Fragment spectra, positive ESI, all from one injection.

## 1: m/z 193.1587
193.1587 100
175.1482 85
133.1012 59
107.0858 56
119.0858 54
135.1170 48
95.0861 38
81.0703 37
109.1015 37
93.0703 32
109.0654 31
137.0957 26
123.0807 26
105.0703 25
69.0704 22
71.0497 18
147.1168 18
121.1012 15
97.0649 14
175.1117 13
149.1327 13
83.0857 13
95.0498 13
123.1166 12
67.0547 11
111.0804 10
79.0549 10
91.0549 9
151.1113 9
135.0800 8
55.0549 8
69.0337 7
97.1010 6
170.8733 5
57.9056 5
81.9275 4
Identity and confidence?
The ion is C13H21O+. RT = 6.5 min.
Candidates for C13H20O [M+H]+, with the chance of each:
- Ionone, CC(=O)C=CC1C(C)=CCCC1(C)C 0.12
- none of these 0.88
Annotated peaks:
- m/z 193.1587 C13H21O+ precursor
- m/z 175.1482 C13H19+ loss of H2O
- m/z 151.1113 C10H15O+ loss of C3H6
- m/z 149.1327 C11H17+ loss of C2H4O
- m/z 147.1168 C11H15+ loss of C2H6O
- m/z 137.0957 C9H13O+ loss of C4H8
- m/z 135.1170 C10H15+ loss of C3H6O
- m/z 135.0800 C9H11O+ loss of C4H10
- m/z 133.1012 C10H13+ loss of C3H8O
- m/z 123.1166 C9H15+ loss of C4H6O
- m/z 123.0807 C8H11O+ loss of C5H10
- m/z 121.1012 C9H13+ loss of C4H8O
- m/z 119.0858 C9H11+ loss of C4H10O
- m/z 111.0804 C7H11O+ loss of C6H10
- m/z 109.1015 C8H13+ loss of C5H8O
- m/z 109.0654 C7H9O+ loss of C6H12
- m/z 107.0858 C8H11+ loss of C5H10O
- m/z 105.0703 C8H9+ loss of C5H12O
- m/z 97.1010 C7H13+ loss of C6H8O
- m/z 97.0649 C6H9O+ loss of C7H12
- m/z 95.0861 C7H11+ loss of C6H10O
- m/z 95.0498 C6H7O+ loss of C7H14
- m/z 93.0703 C7H9+ loss of C6H12O
- m/z 91.0549 C7H7+ loss of C6H14O
- m/z 83.0857 C6H11+ loss of C7H10O
- m/z 81.0703 C6H9+ loss of C7H12O
- m/z 79.0549 C6H7+ loss of C7H14O
- m/z 71.0497 C4H7O+ loss of C9H14
- m/z 69.0704 C5H9+ loss of C8H12O
- m/z 69.0337 C4H5O+ loss of C9H16
- m/z 67.0547 C5H7+ loss of C8H14O
- m/z 55.0549 C4H7+ loss of C9H14O

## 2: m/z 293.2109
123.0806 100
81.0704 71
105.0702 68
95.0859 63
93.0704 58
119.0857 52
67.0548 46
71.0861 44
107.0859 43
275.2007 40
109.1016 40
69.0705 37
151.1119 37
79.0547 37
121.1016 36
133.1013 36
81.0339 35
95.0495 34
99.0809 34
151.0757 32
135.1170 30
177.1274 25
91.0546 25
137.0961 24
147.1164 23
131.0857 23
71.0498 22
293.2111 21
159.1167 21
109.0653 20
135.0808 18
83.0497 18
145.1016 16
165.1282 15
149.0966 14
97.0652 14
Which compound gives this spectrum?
The ion is C18H29O3+. Class: Fatty Acyls. RT = 6.6 min.
Annotated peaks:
- m/z 293.2111 C18H29O3+ precursor
- m/z 275.2007 C18H27O2+ loss of H2O
- m/z 177.1274 C12H17O+ loss of C6H12O2
- m/z 165.1282 C11H17O+ loss of C7H12O2
- m/z 159.1167 C12H15+ loss of C6H14O3
- m/z 151.1119 C10H15O+ loss of C8H14O2
- m/z 151.0757 C9H11O2+ loss of C9H18O
- m/z 149.0966 C10H13O+ loss of C8H16O2
- m/z 147.1164 C11H15+ loss of C7H14O3
- m/z 145.1016 C11H13+ loss of C7H16O3
- m/z 137.0961 C9H13O+ loss of C9H16O2
- m/z 135.1170 C10H15+ loss of C8H14O3
- m/z 135.0808 C9H11O+ loss of C9H18O2
- m/z 133.1013 C10H13+ loss of C8H16O3
- m/z 131.0857 C10H11+ loss of C8H18O3
- m/z 123.0806 C8H11O+ loss of C10H18O2
- m/z 121.1016 C9H13+ loss of C9H16O3
- m/z 119.0857 C9H11+ loss of C9H18O3
- m/z 109.1016 C8H13+ loss of C10H16O3
- m/z 109.0653 C7H9O+ loss of C11H20O2
- m/z 107.0859 C8H11+ loss of C10H18O3
- m/z 105.0702 C8H9+ loss of C10H20O3
- m/z 99.0809 C6H11O+ loss of C12H18O2
- m/z 97.0652 C6H9O+ loss of C12H20O2
- m/z 95.0859 C7H11+ loss of C11H18O3
- m/z 95.0495 C6H7O+ loss of C12H22O2
- m/z 93.0704 C7H9+
- m/z 91.0546 C7H7+
- m/z 83.0497 C5H7O+
- m/z 81.0704 C6H9+
- m/z 81.0339 C5H5O+
- m/z 79.0547 C6H7+
- m/z 71.0861 C5H11+
- m/z 71.0498 C4H7O+
- m/z 69.0705 C5H9+
- m/z 67.0548 C5H7+

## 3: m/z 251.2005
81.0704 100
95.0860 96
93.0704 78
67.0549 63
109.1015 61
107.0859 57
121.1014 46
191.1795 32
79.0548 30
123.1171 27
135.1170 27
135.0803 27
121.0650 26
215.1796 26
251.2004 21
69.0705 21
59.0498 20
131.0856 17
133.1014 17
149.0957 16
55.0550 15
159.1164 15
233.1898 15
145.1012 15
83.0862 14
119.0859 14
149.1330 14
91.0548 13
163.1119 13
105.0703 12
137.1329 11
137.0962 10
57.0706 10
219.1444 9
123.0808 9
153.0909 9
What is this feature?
The ion is C16H27O2+. RT = 6.8 min.
Annotated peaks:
- m/z 251.2004 C16H27O2+ precursor
- m/z 233.1898 C16H25O+ loss of H2O
- m/z 215.1796 C16H23+ loss of 2 H2O
- m/z 191.1795 C14H23+ loss of C2H4O2
- m/z 163.1119 C11H15O+ loss of C5H12O
- m/z 153.0909 C9H13O2+ loss of C7H14
- m/z 149.1330 C11H17+ loss of C5H10O2
- m/z 149.0957 C10H13O+ loss of C6H14O
- m/z 137.1329 C10H17+ loss of C6H10O2
- m/z 137.0962 C9H13O+ loss of C7H14O
- m/z 135.1170 C10H15+ loss of C6H12O2
- m/z 135.0803 C9H11O+ loss of C7H16O
- m/z 133.1014 C10H13+ loss of C6H14O2
- m/z 131.0856 C10H11+ loss of C6H16O2
- m/z 123.1171 C9H15+ loss of C7H12O2
- m/z 123.0808 C8H11O+ loss of C8H16O
- m/z 121.1014 C9H13+ loss of C7H14O2
- m/z 121.0650 C8H9O+ loss of C8H18O
- m/z 119.0859 C9H11+ loss of C7H16O2
- m/z 109.1015 C8H13+ loss of C8H14O2
- m/z 107.0859 C8H11+ loss of C8H16O2
- m/z 105.0703 C8H9+ loss of C8H18O2
- m/z 95.0860 C7H11+ loss of C9H16O2
- m/z 93.0704 C7H9+ loss of C9H18O2
- m/z 91.0548 C7H7+ loss of C9H20O2
- m/z 83.0862 C6H11+ loss of C10H16O2
- m/z 81.0704 C6H9+ loss of C10H18O2
- m/z 79.0548 C6H7+ loss of C10H20O2
- m/z 69.0705 C5H9+ loss of C11H18O2
- m/z 67.0549 C5H7+ loss of C11H20O2
- m/z 59.0498 C3H7O+ loss of C13H20O
- m/z 57.0706 C4H9+ loss of C12H18O2
- m/z 55.0550 C4H7+ loss of C12H20O2

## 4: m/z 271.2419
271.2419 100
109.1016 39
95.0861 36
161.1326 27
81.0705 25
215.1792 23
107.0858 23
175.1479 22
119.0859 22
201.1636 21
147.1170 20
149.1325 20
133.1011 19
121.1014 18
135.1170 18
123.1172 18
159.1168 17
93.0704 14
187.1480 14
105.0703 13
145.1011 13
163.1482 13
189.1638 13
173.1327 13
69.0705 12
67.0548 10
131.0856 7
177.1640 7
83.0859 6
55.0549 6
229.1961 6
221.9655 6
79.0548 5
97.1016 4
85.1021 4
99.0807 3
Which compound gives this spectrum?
The ion is C20H31+. RT = 6.6 min.
Annotated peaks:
- m/z 271.2419 C20H31+ precursor
- m/z 229.1961 C17H25+ loss of C3H6
- m/z 215.1792 C16H23+ loss of C4H8
- m/z 201.1636 C15H21+ loss of C5H10
- m/z 189.1638 C14H21+ loss of C6H10
- m/z 187.1480 C14H19+ loss of C6H12
- m/z 177.1640 C13H21+ loss of C7H10
- m/z 175.1479 C13H19+ loss of C7H12
- m/z 173.1327 C13H17+ loss of C7H14
- m/z 163.1482 C12H19+ loss of C8H12
- m/z 161.1326 C12H17+ loss of C8H14
- m/z 159.1168 C12H15+ loss of C8H16
- m/z 149.1325 C11H17+ loss of C9H14
- m/z 147.1170 C11H15+ loss of C9H16
- m/z 145.1011 C11H13+ loss of C9H18
- m/z 135.1170 C10H15+ loss of C10H16
- m/z 133.1011 C10H13+ loss of C10H18
- m/z 131.0856 C10H11+ loss of C10H20
- m/z 123.1172 C9H15+ loss of C11H16
- m/z 121.1014 C9H13+ loss of C11H18
- m/z 119.0859 C9H11+ loss of C11H20
- m/z 109.1016 C8H13+ loss of C12H18
- m/z 107.0858 C8H11+ loss of C12H20
- m/z 105.0703 C8H9+ loss of C12H22
- m/z 97.1016 C7H13+ loss of C13H18
- m/z 95.0861 C7H11+ loss of C13H20
- m/z 93.0704 C7H9+ loss of C13H22
- m/z 85.1021 C6H13+ loss of C14H18
- m/z 83.0859 C6H11+ loss of C14H20
- m/z 81.0705 C6H9+ loss of C14H22
- m/z 79.0548 C6H7+ loss of C14H24
- m/z 69.0705 C5H9+
- m/z 67.0548 C5H7+
- m/z 55.0549 C4H7+

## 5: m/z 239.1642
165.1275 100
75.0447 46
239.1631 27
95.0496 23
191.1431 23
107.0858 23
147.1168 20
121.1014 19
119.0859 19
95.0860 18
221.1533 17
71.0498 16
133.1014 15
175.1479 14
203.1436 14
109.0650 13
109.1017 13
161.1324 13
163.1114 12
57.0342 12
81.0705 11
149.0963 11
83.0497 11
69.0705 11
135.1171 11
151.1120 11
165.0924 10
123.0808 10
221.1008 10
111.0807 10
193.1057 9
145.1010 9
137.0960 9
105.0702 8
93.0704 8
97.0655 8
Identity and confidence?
The ion is C14H23O3+. RT = 6.5 min.
Annotated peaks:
- m/z 239.1631 C14H23O3+ precursor
- m/z 221.1533 C14H21O2+ loss of H2O
- m/z 203.1436 C14H19O+ loss of 2 H2O
- m/z 191.1431 C13H19O+ loss of CH4O2
- m/z 175.1479 C13H19+ loss of CH2O2 + H2O
- m/z 165.1275 C11H17O+ loss of C3H6O2
- m/z 165.0924 C10H13O2+ loss of C4H10O
- m/z 163.1114 C11H15O+ loss of C3H8O2
- m/z 161.1324 C12H17+ loss of C2H6O3
- m/z 151.1120 C10H15O+ loss of C4H8O2
- m/z 149.0963 C10H13O+ loss of C4H10O2
- m/z 147.1168 C11H15+ loss of C3H8O3
- m/z 145.1010 C11H13+ loss of C3H10O3
- m/z 137.0960 C9H13O+ loss of C5H10O2
- m/z 135.1171 C10H15+ loss of C4H8O3
- m/z 133.1014 C10H13+ loss of C4H10O3
- m/z 123.0808 C8H11O+ loss of C6H12O2
- m/z 121.1014 C9H13+ loss of C5H10O3
- m/z 119.0859 C9H11+ loss of C5H12O3
- m/z 111.0807 C7H11O+ loss of C7H12O2
- m/z 109.1017 C8H13+ loss of C6H10O3
- m/z 109.0650 C7H9O+ loss of C7H14O2
- m/z 107.0858 C8H11+ loss of C6H12O3
- m/z 105.0702 C8H9+ loss of C6H14O3
- m/z 97.0655 C6H9O+ loss of C8H14O2
- m/z 95.0860 C7H11+ loss of C7H12O3
- m/z 95.0496 C6H7O+ loss of C8H16O2
- m/z 93.0704 C7H9+ loss of C7H14O3
- m/z 83.0497 C5H7O+ loss of C9H16O2
- m/z 81.0705 C6H9+ loss of C8H14O3
- m/z 75.0447 C3H7O2+ loss of C11H16O
- m/z 71.0498 C4H7O+ loss of C10H16O2
- m/z 69.0705 C5H9+ loss of C9H14O3
- m/z 57.0342 C3H5O+ loss of C11H18O2

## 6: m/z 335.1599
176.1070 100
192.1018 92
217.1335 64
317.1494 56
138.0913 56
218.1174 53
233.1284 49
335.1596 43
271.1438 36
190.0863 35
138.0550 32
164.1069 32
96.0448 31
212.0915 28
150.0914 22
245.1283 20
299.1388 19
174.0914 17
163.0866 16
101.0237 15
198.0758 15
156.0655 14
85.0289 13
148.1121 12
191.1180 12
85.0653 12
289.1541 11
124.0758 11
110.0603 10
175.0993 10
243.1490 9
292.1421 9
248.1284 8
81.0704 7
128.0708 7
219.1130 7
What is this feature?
The ion is C17H23N2O5+. RT = 6.7 min.
Annotated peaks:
- m/z 335.1596 C17H23N2O5+ precursor
- m/z 299.1388 C17H19N2O3+ loss of 2 H2O
- m/z 248.1284 C14H18NO3+ loss of C3H5NO2
- m/z 245.1283 C14H17N2O2+ loss of C3H6O3
- m/z 243.1490 C15H19N2O+ loss of C2H4O4
- m/z 233.1284 C13H17N2O2+ loss of C4H6O3
- m/z 219.1130 C12H15N2O2+ loss of C5H8O3
- m/z 218.1174 C13H16NO2+ loss of C4H7NO3
- m/z 217.1335 C13H17N2O+ loss of C4H6O4
- m/z 212.0915 C10H14NO4+ loss of C7H9NO
- m/z 198.0758 C9H12NO4+ loss of C8H11NO
- m/z 192.1018 C11H14NO2+ loss of C6H9NO3
- m/z 191.1180 C11H15N2O+ loss of C6H8O4
- m/z 190.0863 C11H12NO2+ loss of C6H11NO3
- m/z 176.1070 C11H14NO+ loss of C6H9NO4
- m/z 174.0914 C11H12NO+ loss of C6H11NO4
- m/z 164.1069 C10H14NO+ loss of C7H9NO4
- m/z 163.0866 C9H11N2O+ loss of C8H12O4
- m/z 156.0655 C7H10NO3+ loss of C10H13NO2
- m/z 150.0914 C9H12NO+ loss of C8H11NO4
- m/z 148.1121 C10H14N+ loss of C7H9NO5
- m/z 138.0913 C8H12NO+ loss of C9H11NO4
- m/z 138.0550 C7H8NO2+ loss of C10H15NO3
- m/z 128.0708 C6H10NO2+
- m/z 124.0758 C7H10NO+
- m/z 110.0603 C6H8NO+
- m/z 101.0237 C4H5O3+
- m/z 96.0448 C5H6NO+
- m/z 85.0653 C5H9O+
- m/z 85.0289 C4H5O2+
- m/z 81.0704 C6H9+

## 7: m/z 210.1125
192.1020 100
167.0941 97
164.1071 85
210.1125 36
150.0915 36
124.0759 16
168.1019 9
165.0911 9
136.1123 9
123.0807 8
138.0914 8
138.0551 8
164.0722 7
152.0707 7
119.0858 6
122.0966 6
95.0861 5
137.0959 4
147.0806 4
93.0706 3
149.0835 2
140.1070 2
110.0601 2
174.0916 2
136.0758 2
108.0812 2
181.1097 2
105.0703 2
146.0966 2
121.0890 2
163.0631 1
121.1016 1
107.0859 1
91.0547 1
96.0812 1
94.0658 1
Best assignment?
The ion is C11H16NO3+. RT = 6.5 min.
Annotated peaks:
- m/z 210.1125 C11H16NO3+ precursor
- m/z 192.1020 C11H14NO2+ loss of H2O
- m/z 168.1019 C9H14NO2+ loss of C2H2O
- m/z 167.0941 C9H13NO2+•
- m/z 165.0911 C10H13O2+ loss of CH3NO
- m/z 164.1071 C10H14NO+ loss of CH2O2
- m/z 152.0707 C8H10NO2+ loss of C3H6O
- m/z 150.0915 C9H12NO+ loss of C2H4O2
- m/z 138.0914 C8H12NO+ loss of C3H4O2
- m/z 138.0551 C7H8NO2+ loss of C4H8O
- m/z 137.0959 C9H13O+ loss of C2H3NO2
- m/z 136.1123 C9H14N+ loss of C2H2O3
- m/z 124.0759 C7H10NO+ loss of C4H6O2
- m/z 123.0807 C8H11O+ loss of C3H5NO2
- m/z 122.0966 C8H12N+ loss of C3H4O3
- m/z 119.0858 C9H11+ loss of C2H5NO3
- m/z 95.0861 C7H11+ loss of C4H5NO3

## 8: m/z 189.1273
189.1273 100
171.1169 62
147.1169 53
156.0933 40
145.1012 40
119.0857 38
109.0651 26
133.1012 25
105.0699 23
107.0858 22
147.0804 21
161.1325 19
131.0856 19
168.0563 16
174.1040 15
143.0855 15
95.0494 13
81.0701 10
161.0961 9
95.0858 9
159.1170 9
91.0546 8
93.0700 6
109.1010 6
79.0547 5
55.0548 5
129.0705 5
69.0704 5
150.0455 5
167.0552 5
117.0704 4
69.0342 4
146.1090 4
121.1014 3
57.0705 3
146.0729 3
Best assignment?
The ion is C13H17O+. RT = 6.7 min.
Annotated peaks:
- m/z 189.1273 C13H17O+ precursor
- m/z 174.1040 C12H14O+•
- m/z 171.1169 C13H15+ loss of H2O
- m/z 161.1325 C12H17+ loss of CO
- m/z 161.0961 C11H13O+ loss of C2H4
- m/z 159.1170 C12H15+ loss of CH2O
- m/z 156.0933 C12H12+•
- m/z 147.1169 C11H15+ loss of C2H2O
- m/z 147.0804 C10H11O+ loss of C3H6
- m/z 145.1012 C11H13+ loss of C2H4O
- m/z 143.0855 C11H11+ loss of C2H6O
- m/z 133.1012 C10H13+ loss of C3H4O
- m/z 131.0856 C10H11+ loss of C3H6O
- m/z 129.0705 C10H9+ loss of C3H8O
- m/z 121.1014 C9H13+ loss of C4H4O
- m/z 119.0857 C9H11+ loss of C4H6O
- m/z 117.0704 C9H9+ loss of C4H8O
- m/z 109.1010 C8H13+ loss of C5H4O
- m/z 109.0651 C7H9O+ loss of C6H8
- m/z 107.0858 C8H11+ loss of C5H6O
- m/z 105.0699 C8H9+ loss of C5H8O
- m/z 95.0858 C7H11+ loss of C6H6O
- m/z 95.0494 C6H7O+ loss of C7H10
- m/z 93.0700 C7H9+ loss of C6H8O
- m/z 91.0546 C7H7+ loss of C6H10O
- m/z 81.0701 C6H9+ loss of C7H8O
- m/z 79.0547 C6H7+ loss of C7H10O
- m/z 69.0704 C5H9+ loss of C8H8O
- m/z 69.0342 C4H5O+ loss of C9H12
- m/z 57.0705 C4H9+ loss of C9H8O
- m/z 55.0548 C4H7+ loss of C9H10O

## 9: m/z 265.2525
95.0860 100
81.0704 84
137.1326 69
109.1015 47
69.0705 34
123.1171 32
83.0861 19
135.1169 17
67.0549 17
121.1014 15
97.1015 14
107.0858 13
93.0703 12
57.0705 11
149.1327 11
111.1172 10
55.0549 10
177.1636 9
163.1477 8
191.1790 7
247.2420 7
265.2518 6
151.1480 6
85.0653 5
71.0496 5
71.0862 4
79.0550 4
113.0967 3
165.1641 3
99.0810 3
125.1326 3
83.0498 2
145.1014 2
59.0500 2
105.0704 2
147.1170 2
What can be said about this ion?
The ion is C18H33O+. RT = 6.7 min.
Annotated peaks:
- m/z 265.2518 C18H33O+ precursor
- m/z 247.2420 C18H31+ loss of H2O
- m/z 191.1790 C14H23+ loss of C4H10O
- m/z 177.1636 C13H21+ loss of C5H12O
- m/z 163.1477 C12H19+ loss of C6H14O
- m/z 151.1480 C11H19+ loss of C7H14O
- m/z 149.1327 C11H17+ loss of C7H16O
- m/z 137.1326 C10H17+ loss of C8H16O
- m/z 135.1169 C10H15+ loss of C8H18O
- m/z 123.1171 C9H15+ loss of C9H18O
- m/z 121.1014 C9H13+ loss of C9H20O
- m/z 111.1172 C8H15+ loss of C10H18O
- m/z 109.1015 C8H13+ loss of C10H20O
- m/z 107.0858 C8H11+ loss of C10H22O
- m/z 97.1015 C7H13+ loss of C11H20O
- m/z 95.0860 C7H11+ loss of C11H22O
- m/z 93.0703 C7H9+ loss of C11H24O
- m/z 85.0653 C5H9O+ loss of C13H24
- m/z 83.0861 C6H11+ loss of C12H22O
- m/z 81.0704 C6H9+ loss of C12H24O
- m/z 71.0496 C4H7O+ loss of C14H26
- m/z 69.0705 C5H9+ loss of C13H24O
- m/z 67.0549 C5H7+ loss of C13H26O
- m/z 57.0705 C4H9+
- m/z 55.0549 C4H7+

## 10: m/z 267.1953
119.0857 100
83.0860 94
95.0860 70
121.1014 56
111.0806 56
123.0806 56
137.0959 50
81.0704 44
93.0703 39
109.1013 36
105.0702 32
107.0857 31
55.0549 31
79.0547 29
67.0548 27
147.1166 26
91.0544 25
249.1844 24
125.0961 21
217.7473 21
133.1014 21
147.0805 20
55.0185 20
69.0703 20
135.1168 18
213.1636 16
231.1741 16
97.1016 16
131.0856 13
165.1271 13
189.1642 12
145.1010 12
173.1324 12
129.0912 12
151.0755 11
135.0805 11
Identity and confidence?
The ion is C16H27O3+. RT = 6.6 min.
Annotated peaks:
- m/z 231.1741 C16H23O+ loss of 2 H2O
- m/z 213.1636 C16H21+ loss of 3 H2O
- m/z 189.1642 C14H21+ loss of C2H6O3
- m/z 173.1324 C13H17+ loss of C3H10O3
- m/z 165.1271 C11H17O+ loss of C5H10O2
- m/z 151.0755 C9H11O2+ loss of C7H16O
- m/z 147.1166 C11H15+ loss of C5H12O3
- m/z 145.1010 C11H13+ loss of C5H14O3
- m/z 137.0959 C9H13O+ loss of C7H14O2
- m/z 135.1168 C10H15+ loss of C6H12O3
- m/z 135.0805 C9H11O+ loss of C7H16O2
- m/z 133.1014 C10H13+ loss of C6H14O3
- m/z 131.0856 C10H11+ loss of C6H16O3
- m/z 129.0912 C7H13O2+ loss of C9H14O
- m/z 125.0961 C8H13O+ loss of C8H14O2
- m/z 123.0806 C8H11O+ loss of C8H16O2
- m/z 121.1014 C9H13+ loss of C7H14O3
- m/z 119.0857 C9H11+ loss of C7H16O3
- m/z 111.0806 C7H11O+ loss of C9H16O2
- m/z 109.1013 C8H13+ loss of C8H14O3
- m/z 107.0857 C8H11+ loss of C8H16O3
- m/z 105.0702 C8H9+ loss of C8H18O3
- m/z 97.1016 C7H13+ loss of C9H14O3
- m/z 95.0860 C7H11+ loss of C9H16O3
- m/z 93.0703 C7H9+ loss of C9H18O3
- m/z 91.0544 C7H7+ loss of C9H20O3
- m/z 83.0860 C6H11+ loss of C10H16O3
- m/z 81.0704 C6H9+ loss of C10H18O3
- m/z 79.0547 C6H7+ loss of C10H20O3
- m/z 69.0703 C5H9+ loss of C11H18O3
- m/z 67.0548 C5H7+
- m/z 55.0549 C4H7+
- m/z 55.0185 C3H3O+

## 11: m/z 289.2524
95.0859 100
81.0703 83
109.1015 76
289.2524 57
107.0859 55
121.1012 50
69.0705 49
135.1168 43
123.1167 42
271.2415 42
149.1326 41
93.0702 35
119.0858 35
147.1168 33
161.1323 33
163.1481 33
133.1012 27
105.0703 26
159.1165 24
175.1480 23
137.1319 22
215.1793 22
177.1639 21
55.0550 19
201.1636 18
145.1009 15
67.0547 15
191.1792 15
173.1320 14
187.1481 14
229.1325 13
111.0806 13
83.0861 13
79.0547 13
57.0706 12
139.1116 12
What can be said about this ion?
The ion is C20H33O+. RT = 6.6 min.
Annotated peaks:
- m/z 289.2524 C20H33O+ precursor
- m/z 215.1793 C16H23+ loss of C4H10O
- m/z 201.1636 C15H21+ loss of C5H12O
- m/z 191.1792 C14H23+ loss of C6H10O
- m/z 187.1481 C14H19+ loss of C6H14O
- m/z 177.1639 C13H21+ loss of C7H12O
- m/z 175.1480 C13H19+ loss of C7H14O
- m/z 173.1320 C13H17+ loss of C7H16O
- m/z 163.1481 C12H19+ loss of C8H14O
- m/z 161.1323 C12H17+ loss of C8H16O
- m/z 159.1165 C12H15+ loss of C8H18O
- m/z 149.1326 C11H17+ loss of C9H16O
- m/z 147.1168 C11H15+ loss of C9H18O
- m/z 145.1009 C11H13+ loss of C9H20O
- m/z 139.1116 C9H15O+ loss of C11H18
- m/z 137.1319 C10H17+ loss of C10H16O
- m/z 135.1168 C10H15+ loss of C10H18O
- m/z 133.1012 C10H13+ loss of C10H20O
- m/z 123.1167 C9H15+ loss of C11H18O
- m/z 121.1012 C9H13+ loss of C11H20O
- m/z 119.0858 C9H11+ loss of C11H22O
- m/z 111.0806 C7H11O+ loss of C13H22
- m/z 109.1015 C8H13+ loss of C12H20O
- m/z 107.0859 C8H11+ loss of C12H22O
- m/z 105.0703 C8H9+ loss of C12H24O
- m/z 95.0859 C7H11+ loss of C13H22O
- m/z 93.0702 C7H9+ loss of C13H24O
- m/z 83.0861 C6H11+
- m/z 81.0703 C6H9+
- m/z 79.0547 C6H7+
- m/z 69.0705 C5H9+
- m/z 67.0547 C5H7+
- m/z 57.0706 C4H9+
- m/z 55.0550 C4H7+

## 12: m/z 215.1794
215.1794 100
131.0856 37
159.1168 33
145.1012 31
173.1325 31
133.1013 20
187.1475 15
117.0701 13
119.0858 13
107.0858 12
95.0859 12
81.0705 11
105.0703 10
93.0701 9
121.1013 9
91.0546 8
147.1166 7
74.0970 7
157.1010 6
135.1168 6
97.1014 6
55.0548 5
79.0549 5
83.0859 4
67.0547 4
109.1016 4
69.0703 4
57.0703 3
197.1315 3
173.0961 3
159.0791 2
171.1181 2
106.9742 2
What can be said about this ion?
The ion is C16H23+. RT = 6.8 min.
Annotated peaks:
- m/z 215.1794 C16H23+ precursor
- m/z 173.1325 C13H17+ loss of C3H6
- m/z 171.1181 C13H15+ loss of C3H8
- m/z 159.1168 C12H15+ loss of C4H8
- m/z 157.1010 C12H13+ loss of C4H10
- m/z 147.1166 C11H15+ loss of C5H8
- m/z 145.1012 C11H13+ loss of C5H10
- m/z 135.1168 C10H15+ loss of C6H8
- m/z 133.1013 C10H13+ loss of C6H10
- m/z 131.0856 C10H11+ loss of C6H12
- m/z 121.1013 C9H13+ loss of C7H10
- m/z 119.0858 C9H11+ loss of C7H12
- m/z 117.0701 C9H9+ loss of C7H14
- m/z 109.1016 C8H13+ loss of C8H10
- m/z 107.0858 C8H11+ loss of C8H12
- m/z 105.0703 C8H9+ loss of C8H14
- m/z 97.1014 C7H13+ loss of C9H10
- m/z 95.0859 C7H11+ loss of C9H12
- m/z 93.0701 C7H9+ loss of C9H14
- m/z 91.0546 C7H7+ loss of C9H16
- m/z 83.0859 C6H11+ loss of C10H12
- m/z 81.0705 C6H9+ loss of C10H14
- m/z 79.0549 C6H7+ loss of C10H16
- m/z 69.0703 C5H9+ loss of C11H14
- m/z 67.0547 C5H7+ loss of C11H16
- m/z 57.0703 C4H9+ loss of C12H14
- m/z 55.0548 C4H7+ loss of C12H16

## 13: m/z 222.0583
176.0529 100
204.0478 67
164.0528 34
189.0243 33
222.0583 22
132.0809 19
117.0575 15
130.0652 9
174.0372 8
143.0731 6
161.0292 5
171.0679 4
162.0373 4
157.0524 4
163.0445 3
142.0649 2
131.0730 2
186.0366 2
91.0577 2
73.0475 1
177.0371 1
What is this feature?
C11H12NO2S+; most likely C11H11NO2S as [M+H]+. No structure assigned. RT = 6.8 min.
Candidates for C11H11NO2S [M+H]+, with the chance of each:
- CSc1[nH]c2ccccc2c1C(=O)CO (in silico) 0.17
- none of these 0.83
Annotated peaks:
- m/z 222.0583 C11H12NO2S+ precursor
- m/z 204.0478 C11H10NOS+ loss of H2O
- m/z 189.0243 C10H7NOS+•
- m/z 176.0529 C10H10NS+ loss of CH2O2
- m/z 174.0372 C10H8NS+ loss of CH4O2
- m/z 164.0528 C9H10NS+ loss of C2H2O2
- m/z 162.0373 C9H8NS+ loss of C2H4O2
- m/z 132.0809 C9H10N+ loss of C2H2O2S
- m/z 130.0652 C9H8N+ loss of C2H4O2S
- m/z 117.0575 C8H7N+•

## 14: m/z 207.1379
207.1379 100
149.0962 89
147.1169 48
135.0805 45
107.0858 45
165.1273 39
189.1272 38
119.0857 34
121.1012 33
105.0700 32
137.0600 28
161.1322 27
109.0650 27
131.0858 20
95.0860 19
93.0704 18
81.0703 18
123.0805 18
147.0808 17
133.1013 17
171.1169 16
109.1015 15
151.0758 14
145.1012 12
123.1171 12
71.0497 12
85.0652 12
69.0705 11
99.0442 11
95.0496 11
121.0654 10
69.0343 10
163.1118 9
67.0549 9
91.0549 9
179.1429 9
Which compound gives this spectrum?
The ion is C13H19O2+. RT = 6.7 min.
Annotated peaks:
- m/z 207.1379 C13H19O2+ precursor
- m/z 189.1272 C13H17O+ loss of H2O
- m/z 179.1429 C12H19O+ loss of CO
- m/z 171.1169 C13H15+ loss of 2 H2O
- m/z 165.1273 C11H17O+ loss of C2H2O
- m/z 163.1118 C11H15O+ loss of C2H4O
- m/z 161.1322 C12H17+ loss of CH2O2
- m/z 151.0758 C9H11O2+ loss of C4H8
- m/z 149.0962 C10H13O+ loss of C3H6O
- m/z 147.1169 C11H15+ loss of C2H4O2
- m/z 147.0808 C10H11O+ loss of C3H8O
- m/z 145.1012 C11H13+ loss of C2H6O2
- m/z 137.0600 C8H9O2+ loss of C5H10
- m/z 135.0805 C9H11O+ loss of C4H8O
- m/z 133.1013 C10H13+ loss of C3H6O2
- m/z 131.0858 C10H11+ loss of C3H8O2
- m/z 123.1171 C9H15+ loss of C4H4O2
- m/z 123.0805 C8H11O+ loss of C5H8O
- m/z 121.1012 C9H13+ loss of C4H6O2
- m/z 121.0654 C8H9O+ loss of C5H10O
- m/z 119.0857 C9H11+ loss of C4H8O2
- m/z 109.1015 C8H13+ loss of C5H6O2
- m/z 109.0650 C7H9O+ loss of C6H10O
- m/z 107.0858 C8H11+ loss of C5H8O2
- m/z 105.0700 C8H9+ loss of C5H10O2
- m/z 99.0442 C5H7O2+ loss of C8H12
- m/z 95.0860 C7H11+ loss of C6H8O2
- m/z 95.0496 C6H7O+ loss of C7H12O
- m/z 93.0704 C7H9+ loss of C6H10O2
- m/z 91.0549 C7H7+ loss of C6H12O2
- m/z 85.0652 C5H9O+ loss of C8H10O
- m/z 81.0703 C6H9+ loss of C7H10O2
- m/z 71.0497 C4H7O+ loss of C9H12O
- m/z 69.0705 C5H9+ loss of C8H10O2
- m/z 69.0343 C4H5O+ loss of C9H14O
- m/z 67.0549 C5H7+ loss of C8H12O2

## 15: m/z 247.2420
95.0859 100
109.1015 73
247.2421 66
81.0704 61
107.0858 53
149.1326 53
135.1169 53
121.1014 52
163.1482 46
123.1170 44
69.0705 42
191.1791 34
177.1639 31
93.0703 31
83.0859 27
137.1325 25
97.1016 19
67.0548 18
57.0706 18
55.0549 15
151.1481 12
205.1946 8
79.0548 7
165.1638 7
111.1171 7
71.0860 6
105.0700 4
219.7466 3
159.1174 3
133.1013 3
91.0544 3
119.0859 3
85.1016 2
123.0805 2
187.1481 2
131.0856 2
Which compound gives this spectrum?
The ion is C18H31+. RT = 6.7 min.
Annotated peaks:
- m/z 247.2421 C18H31+ precursor
- m/z 205.1946 C15H25+ loss of C3H6
- m/z 191.1791 C14H23+ loss of C4H8
- m/z 177.1639 C13H21+ loss of C5H10
- m/z 165.1638 C12H21+ loss of C6H10
- m/z 163.1482 C12H19+ loss of C6H12
- m/z 151.1481 C11H19+ loss of C7H12
- m/z 149.1326 C11H17+ loss of C7H14
- m/z 137.1325 C10H17+ loss of C8H14
- m/z 135.1169 C10H15+ loss of C8H16
- m/z 123.1170 C9H15+ loss of C9H16
- m/z 121.1014 C9H13+ loss of C9H18
- m/z 111.1171 C8H15+ loss of C10H16
- m/z 109.1015 C8H13+ loss of C10H18
- m/z 107.0858 C8H11+ loss of C10H20
- m/z 97.1016 C7H13+ loss of C11H18
- m/z 95.0859 C7H11+ loss of C11H20
- m/z 93.0703 C7H9+ loss of C11H22
- m/z 83.0859 C6H11+ loss of C12H20
- m/z 81.0704 C6H9+ loss of C12H22
- m/z 79.0548 C6H7+ loss of C12H24
- m/z 71.0860 C5H11+ loss of C13H20
- m/z 69.0705 C5H9+ loss of C13H22
- m/z 67.0548 C5H7+ loss of C13H24
- m/z 57.0706 C4H9+ loss of C14H22
- m/z 55.0549 C4H7+ loss of C14H24

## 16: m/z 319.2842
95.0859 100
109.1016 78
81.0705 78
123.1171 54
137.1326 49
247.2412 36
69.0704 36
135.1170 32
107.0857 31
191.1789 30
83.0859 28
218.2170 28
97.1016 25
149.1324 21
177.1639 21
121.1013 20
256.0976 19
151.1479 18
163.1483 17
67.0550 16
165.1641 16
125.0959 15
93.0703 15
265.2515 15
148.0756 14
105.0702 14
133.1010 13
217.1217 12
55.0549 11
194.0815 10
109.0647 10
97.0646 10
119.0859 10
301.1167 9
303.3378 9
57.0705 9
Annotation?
C18H39O4+; most likely C18H38O4 as [M+H]+. No structure assigned. RT = 6.7 min.
Annotated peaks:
- m/z 165.1641 C12H21+ loss of C6H18O4
- m/z 163.1483 C12H19+ loss of C6H20O4
- m/z 151.1479 C11H19+ loss of C7H20O4
- m/z 149.1324 C11H17+ loss of C7H22O4
- m/z 137.1326 C10H17+ loss of C8H22O4
- m/z 135.1170 C10H15+ loss of C8H24O4
- m/z 133.1010 C10H13+ loss of C8H26O4
- m/z 125.0959 C8H13O+ loss of C10H26O3
- m/z 123.1171 C9H15+ loss of C9H24O4
- m/z 121.1013 C9H13+ loss of C9H26O4
- m/z 119.0859 C9H11+
- m/z 109.1016 C8H13+
- m/z 109.0647 C7H9O+
- m/z 107.0857 C8H11+
- m/z 105.0702 C8H9+
- m/z 97.1016 C7H13+
- m/z 97.0646 C6H9O+
- m/z 95.0859 C7H11+
- m/z 93.0703 C7H9+
- m/z 83.0859 C6H11+
- m/z 81.0705 C6H9+
- m/z 69.0704 C5H9+
- m/z 67.0550 C5H7+
- m/z 57.0705 C4H9+
- m/z 55.0549 C4H7+

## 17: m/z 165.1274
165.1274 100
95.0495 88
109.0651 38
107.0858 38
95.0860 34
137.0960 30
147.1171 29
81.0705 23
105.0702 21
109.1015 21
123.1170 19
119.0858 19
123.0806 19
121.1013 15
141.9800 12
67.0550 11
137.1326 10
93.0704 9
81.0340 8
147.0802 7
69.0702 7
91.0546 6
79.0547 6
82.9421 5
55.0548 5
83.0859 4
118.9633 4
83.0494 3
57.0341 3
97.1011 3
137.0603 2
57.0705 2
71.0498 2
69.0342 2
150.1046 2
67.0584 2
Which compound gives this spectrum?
The ion is C11H17O+. RT = 6.7 min.
Annotated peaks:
- m/z 165.1274 C11H17O+ precursor
- m/z 147.1171 C11H15+ loss of H2O
- m/z 137.1326 C10H17+ loss of CO
- m/z 137.0960 C9H13O+ loss of C2H4
- m/z 123.1170 C9H15+ loss of C2H2O
- m/z 123.0806 C8H11O+ loss of C3H6
- m/z 121.1013 C9H13+ loss of C2H4O
- m/z 119.0858 C9H11+ loss of C2H6O
- m/z 109.1015 C8H13+ loss of C3H4O
- m/z 109.0651 C7H9O+ loss of C4H8
- m/z 107.0858 C8H11+ loss of C3H6O
- m/z 105.0702 C8H9+ loss of C3H8O
- m/z 95.0860 C7H11+ loss of C4H6O
- m/z 95.0495 C6H7O+ loss of C5H10
- m/z 93.0704 C7H9+ loss of C4H8O
- m/z 91.0546 C7H7+ loss of C4H10O
- m/z 83.0859 C6H11+ loss of C5H6O
- m/z 81.0705 C6H9+ loss of C5H8O
- m/z 81.0340 C5H5O+ loss of C6H12
- m/z 79.0547 C6H7+ loss of C5H10O
- m/z 69.0702 C5H9+ loss of C6H8O
- m/z 67.0550 C5H7+ loss of C6H10O
- m/z 55.0548 C4H7+ loss of C7H10O

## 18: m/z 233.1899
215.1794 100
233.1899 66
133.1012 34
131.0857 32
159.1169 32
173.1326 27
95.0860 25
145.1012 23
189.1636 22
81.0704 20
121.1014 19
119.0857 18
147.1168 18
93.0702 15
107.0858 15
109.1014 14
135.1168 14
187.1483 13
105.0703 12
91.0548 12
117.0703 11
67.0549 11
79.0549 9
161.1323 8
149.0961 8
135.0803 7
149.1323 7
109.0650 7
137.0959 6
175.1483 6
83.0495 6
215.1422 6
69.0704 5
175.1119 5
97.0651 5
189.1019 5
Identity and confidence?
The ion is C16H25O+. RT = 6.8 min.
Annotated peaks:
- m/z 233.1899 C16H25O+ precursor
- m/z 215.1794 C16H23+ loss of H2O
- m/z 189.1636 C14H21+ loss of C2H4O
- m/z 187.1483 C14H19+ loss of C2H6O
- m/z 175.1483 C13H19+ loss of C3H6O
- m/z 175.1119 C12H15O+ loss of C4H10
- m/z 173.1326 C13H17+ loss of C3H8O
- m/z 161.1323 C12H17+ loss of C4H8O
- m/z 159.1169 C12H15+ loss of C4H10O
- m/z 149.1323 C11H17+ loss of C5H8O
- m/z 149.0961 C10H13O+ loss of C6H12
- m/z 147.1168 C11H15+ loss of C5H10O
- m/z 145.1012 C11H13+ loss of C5H12O
- m/z 137.0959 C9H13O+ loss of C7H12
- m/z 135.1168 C10H15+ loss of C6H10O
- m/z 135.0803 C9H11O+ loss of C7H14
- m/z 133.1012 C10H13+ loss of C6H12O
- m/z 131.0857 C10H11+ loss of C6H14O
- m/z 121.1014 C9H13+ loss of C7H12O
- m/z 119.0857 C9H11+ loss of C7H14O
- m/z 117.0703 C9H9+ loss of C7H16O
- m/z 109.1014 C8H13+ loss of C8H12O
- m/z 109.0650 C7H9O+ loss of C9H16
- m/z 107.0858 C8H11+ loss of C8H14O
- m/z 105.0703 C8H9+ loss of C8H16O
- m/z 97.0651 C6H9O+ loss of C10H16
- m/z 95.0860 C7H11+ loss of C9H14O
- m/z 93.0702 C7H9+ loss of C9H16O
- m/z 91.0548 C7H7+ loss of C9H18O
- m/z 83.0495 C5H7O+ loss of C11H18
- m/z 81.0704 C6H9+ loss of C10H16O
- m/z 79.0549 C6H7+ loss of C10H18O
- m/z 69.0704 C5H9+ loss of C11H16O
- m/z 67.0549 C5H7+ loss of C11H18O

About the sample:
Organism or sample type: Phormidium molle SAG 26.99
Mass spectrometer: Q Exactive HF
Sample: method: C18 reverse phase, positive ESI, Q Exactive HF; material: culture supernatant (SPE); extract: solid-phase extraction of supernatant
Title: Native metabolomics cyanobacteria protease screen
